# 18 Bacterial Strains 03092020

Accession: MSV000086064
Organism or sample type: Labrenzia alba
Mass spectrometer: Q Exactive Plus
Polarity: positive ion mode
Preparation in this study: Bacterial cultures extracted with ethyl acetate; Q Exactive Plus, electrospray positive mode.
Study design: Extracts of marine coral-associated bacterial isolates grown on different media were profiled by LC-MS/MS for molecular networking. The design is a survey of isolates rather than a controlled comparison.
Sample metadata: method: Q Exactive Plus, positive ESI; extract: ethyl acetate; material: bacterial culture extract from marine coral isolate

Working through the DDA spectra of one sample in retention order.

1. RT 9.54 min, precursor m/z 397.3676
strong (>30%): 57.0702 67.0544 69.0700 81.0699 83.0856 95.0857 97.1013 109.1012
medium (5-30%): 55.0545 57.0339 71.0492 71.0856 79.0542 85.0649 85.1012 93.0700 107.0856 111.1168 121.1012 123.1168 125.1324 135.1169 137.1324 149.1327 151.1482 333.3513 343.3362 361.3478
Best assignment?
Composition C25H49O3+; not identified further.
Peak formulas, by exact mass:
  m/z 55.0545 C4H7+
  m/z 57.0339 C3H5O+
  m/z 57.0702 C4H9+
  m/z 67.0544 C5H7+
  m/z 69.0700 C5H9+
  m/z 71.0492 C4H7O+
  m/z 71.0856 C5H11+
  m/z 79.0542 C6H7+
  m/z 81.0699 C6H9+
  m/z 83.0856 C6H11+
  m/z 85.0649 C5H9O+
  m/z 85.1012 C6H13+
  m/z 93.0700 C7H9+
  m/z 95.0857 C7H11+
  m/z 97.1013 C7H13+
  m/z 107.0856 C8H11+
  m/z 109.1012 C8H13+
  m/z 111.1168 C8H15+
  m/z 123.1168 C9H15+
  m/z 125.1324 C9H17+
  m/z 135.1169 C10H15+
  m/z 137.1324 C10H17+
  m/z 149.1327 C11H17+
  m/z 151.1482 C11H19+
  m/z 333.3513 C24H45+ (CH2O2 + H2O lost)
  m/z 343.3362 C25H43+ (3 H2O lost)
  m/z 361.3478 C25H45O+ (2 H2O lost)

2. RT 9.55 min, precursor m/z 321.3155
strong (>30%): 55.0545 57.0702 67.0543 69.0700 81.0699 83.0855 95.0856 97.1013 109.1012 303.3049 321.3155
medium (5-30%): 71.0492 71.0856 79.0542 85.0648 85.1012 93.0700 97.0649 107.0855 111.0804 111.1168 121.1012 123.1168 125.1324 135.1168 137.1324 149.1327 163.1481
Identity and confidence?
Composition C22H41O+; not identified further.
Peak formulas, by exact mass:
  m/z 55.0545 C4H7+
  m/z 57.0702 C4H9+
  m/z 67.0543 C5H7+
  m/z 69.0700 C5H9+
  m/z 71.0492 C4H7O+
  m/z 71.0856 C5H11+
  m/z 79.0542 C6H7+
  m/z 81.0699 C6H9+
  m/z 83.0855 C6H11+
  m/z 85.0648 C5H9O+
  m/z 85.1012 C6H13+
  m/z 93.0700 C7H9+
  m/z 95.0856 C7H11+
  m/z 97.0649 C6H9O+
  m/z 97.1013 C7H13+
  m/z 107.0855 C8H11+
  m/z 109.1012 C8H13+
  m/z 111.0804 C7H11O+
  m/z 111.1168 C8H15+
  m/z 123.1168 C9H15+
  m/z 125.1324 C9H17+
  m/z 135.1168 C10H15+
  m/z 137.1324 C10H17+
  m/z 149.1327 C11H17+
  m/z 163.1481 C12H19+
  m/z 303.3049 C22H39+ (H2O lost)
  m/z 321.3155 precursor

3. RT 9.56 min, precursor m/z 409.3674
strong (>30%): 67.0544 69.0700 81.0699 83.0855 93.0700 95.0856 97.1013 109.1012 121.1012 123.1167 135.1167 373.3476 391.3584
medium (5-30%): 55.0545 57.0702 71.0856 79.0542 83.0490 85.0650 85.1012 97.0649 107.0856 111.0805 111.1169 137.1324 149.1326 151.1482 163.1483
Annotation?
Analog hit: FA 22:1 | [M+H]+ | delta +70.0419 | +C4H6O. Ion C26H49O3+, neutral C26H48O3.
Peak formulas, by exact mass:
  m/z 55.0545 C4H7+
  m/z 57.0702 C4H9+
  m/z 67.0544 C5H7+
  m/z 69.0700 C5H9+
  m/z 71.0856 C5H11+
  m/z 79.0542 C6H7+
  m/z 81.0699 C6H9+
  m/z 83.0490 C5H7O+
  m/z 83.0855 C6H11+
  m/z 85.0650 C5H9O+
  m/z 85.1012 C6H13+
  m/z 93.0700 C7H9+
  m/z 95.0856 C7H11+
  m/z 97.0649 C6H9O+
  m/z 97.1013 C7H13+
  m/z 107.0856 C8H11+
  m/z 109.1012 C8H13+
  m/z 111.0805 C7H11O+
  m/z 111.1169 C8H15+
  m/z 123.1167 C9H15+
  m/z 135.1167 C10H15+
  m/z 137.1324 C10H17+
  m/z 149.1326 C11H17+
  m/z 151.1482 C11H19+
  m/z 163.1483 C12H19+
  m/z 373.3476 C26H45O+ (2 H2O lost)
  m/z 391.3584 C26H47O2+ (H2O lost)

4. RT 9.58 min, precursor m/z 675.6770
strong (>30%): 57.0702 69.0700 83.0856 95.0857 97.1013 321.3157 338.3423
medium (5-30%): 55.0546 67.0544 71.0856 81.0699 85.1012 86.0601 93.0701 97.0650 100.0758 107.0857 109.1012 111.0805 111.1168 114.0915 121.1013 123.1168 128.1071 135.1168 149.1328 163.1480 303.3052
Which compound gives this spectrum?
Composition C44H87N2O2+; not identified further.
Peak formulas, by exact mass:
  m/z 55.0546 C4H7+
  m/z 57.0702 C4H9+
  m/z 67.0544 C5H7+
  m/z 69.0700 C5H9+
  m/z 71.0856 C5H11+
  m/z 81.0699 C6H9+
  m/z 83.0856 C6H11+
  m/z 85.1012 C6H13+
  m/z 86.0601 C4H8NO+
  m/z 93.0701 C7H9+
  m/z 95.0857 C7H11+
  m/z 97.0650 C6H9O+
  m/z 97.1013 C7H13+
  m/z 100.0758 C5H10NO+
  m/z 107.0857 C8H11+
  m/z 109.1012 C8H13+
  m/z 111.0805 C7H11O+
  m/z 111.1168 C8H15+
  m/z 114.0915 C6H12NO+
  m/z 123.1168 C9H15+
  m/z 128.1071 C7H14NO+
  m/z 135.1168 C10H15+
  m/z 149.1328 C11H17+
  m/z 163.1480 C12H19+
  m/z 303.3052 C22H39+
  m/z 321.3157 C22H41O+
  m/z 338.3423 C22H44NO+

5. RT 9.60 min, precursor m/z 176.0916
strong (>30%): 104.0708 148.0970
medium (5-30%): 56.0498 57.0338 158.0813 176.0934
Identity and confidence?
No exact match. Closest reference: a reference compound, CC(NCC(O)C(O)CO)C(=O)O ([M+H]+ 194.1023), shifted by -18.0106 (-H2O). Ion formula C7H14NO4+. Treat the relationship as a lead only.
Peak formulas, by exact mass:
  m/z 56.0498 C3H6N+
  m/z 104.0708 C4H10NO2+ (C3H4O2 lost)
  m/z 148.0970 C6H14NO3+ (CO lost)
  m/z 158.0813 C7H12NO3+ (H2O lost)
  m/z 176.0934 precursor
